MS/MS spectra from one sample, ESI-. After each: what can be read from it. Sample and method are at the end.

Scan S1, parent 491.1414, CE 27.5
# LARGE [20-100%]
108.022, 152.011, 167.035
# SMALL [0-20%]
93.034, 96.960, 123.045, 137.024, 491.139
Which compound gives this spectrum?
Ion C20H27O14-, likely [M-H]- of C20H28O14; structure open.
Peaks:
  93.034: C6H5O-
  108.022: C6H4O2-•
  123.045: C7H7O2-
  137.024: C7H5O3-
  152.011: C7H4O4-•
  167.035: C8H7O4-
  491.139: precursor

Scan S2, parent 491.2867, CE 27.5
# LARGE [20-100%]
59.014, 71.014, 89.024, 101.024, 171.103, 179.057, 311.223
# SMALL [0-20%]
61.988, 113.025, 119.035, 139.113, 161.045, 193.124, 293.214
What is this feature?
The ion is C24H43O10-. Likely class: Fatty Acyls.
Peaks:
  59.014: C2H3O2-
  71.014: C3H3O2-
  89.024: C3H5O3-
  101.024: C4H5O3-
  113.025: C5H5O3-
  119.035: C4H7O4-
  139.113: C9H15O-
  161.045: C6H9O5-
  171.103: C9H15O3-
  179.057: C6H11O6-
  193.124: C12H17O2-
  311.223: C18H31O4- (C6H12O6 lost)

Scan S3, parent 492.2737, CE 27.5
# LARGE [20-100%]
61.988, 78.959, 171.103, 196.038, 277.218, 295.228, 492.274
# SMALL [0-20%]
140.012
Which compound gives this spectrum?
The ion is C23H43NO8P-. Likely class: Glycerophospholipids.
Peaks:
  78.959: O3P-
  140.012: C2H7NO4P-
  171.103: C9H15O3-
  196.038: C5H11NO5P-
  277.218: C18H29O2-
  295.228: C18H31O3- (C5H12NO5P lost)
  492.274: precursor

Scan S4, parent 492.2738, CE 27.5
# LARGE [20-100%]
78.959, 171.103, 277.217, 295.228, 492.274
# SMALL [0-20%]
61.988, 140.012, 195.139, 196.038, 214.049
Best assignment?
The ion is C23H43NO8P-. Likely class: Glycerophospholipids.
Peaks:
  78.959: O3P-
  140.012: C2H7NO4P-
  171.103: C9H15O3-
  195.139: C12H19O2-
  196.038: C5H11NO5P-
  214.049: C5H13NO6P-
  277.217: C18H29O2-
  295.228: C18H31O3- (C5H12NO5P lost)
  492.274: precursor

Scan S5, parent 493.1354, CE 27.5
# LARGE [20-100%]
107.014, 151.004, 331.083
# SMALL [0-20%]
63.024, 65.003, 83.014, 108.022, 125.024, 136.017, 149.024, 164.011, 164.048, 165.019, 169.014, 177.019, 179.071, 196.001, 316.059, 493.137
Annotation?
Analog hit: Isosakuranin | COc1ccc(C2CC(=O)c3c(O)cc(OC4OC(CO)C(O)C(O)C4O)cc3O2)cc1 | [M-H]- | delta +46.0055 | +CH2O2. That gives C23H26O12 ([M-H]-). Treat the relationship as a lead only.
Peaks:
  63.024: C5H3-
  65.003: C4HO-
  83.014: C4H3O2-
  177.019: C9H5O4-
  331.083: C17H15O7- (C6H10O5 lost)
  493.137: precursor

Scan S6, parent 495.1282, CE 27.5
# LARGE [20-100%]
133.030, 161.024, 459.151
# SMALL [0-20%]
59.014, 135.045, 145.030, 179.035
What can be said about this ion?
Ion C20H28ClO12-, likely [M+Cl]- of C20H28O12; structure open. Likely class: Fatty Acyls.
Peaks:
  59.014: C2H3O2-
  133.030: C8H5O2-
  135.045: C8H7O2-
  145.030: C9H5O2-
  161.024: C9H5O3-
  179.035: C9H7O4-
  459.151: C20H27O12- (HCl lost)

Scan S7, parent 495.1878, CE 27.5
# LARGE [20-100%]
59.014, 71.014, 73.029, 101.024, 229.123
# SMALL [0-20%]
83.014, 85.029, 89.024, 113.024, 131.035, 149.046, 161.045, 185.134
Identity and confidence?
Ion C24H31O11-, likely [M-H]- of C24H32O11; structure open.
Peaks:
  59.014: C2H3O2-
  71.014: C3H3O2-
  73.029: C3H5O2-
  83.014: C4H3O2-
  85.029: C4H5O2-
  89.024: C3H5O3-
  101.024: C4H5O3-
  113.024: C5H5O3-
  131.035: C5H7O4-
  149.046: C5H9O5-
  161.045: C6H9O5-
  185.134: C14H17-
  229.123: C15H17O2-

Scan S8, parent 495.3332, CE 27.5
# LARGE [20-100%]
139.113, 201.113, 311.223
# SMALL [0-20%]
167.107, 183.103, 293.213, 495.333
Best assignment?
Ion C28H47O7-, likely [M-H]- of C28H48O7; structure open.
Chance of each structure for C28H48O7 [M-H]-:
  0.12 O=C(O)CCCCCCCC=CCCCCCCCC(=O)OC(=O)CCCCCCCCC(=O)O (in silico)
  0.88 something else
Peaks:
  139.113: C9H15O-
  167.107: C10H15O2-
  183.103: C10H15O3-
  201.113: C10H17O4-
  311.223: C18H31O4- (C10H16O3 lost)
  495.333: precursor

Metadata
Organism listed for the study: Zea mays
Acquired on: Q Exactive
Data set: Reference metabolome of Zea mays, several tissues, redundant spectra removed
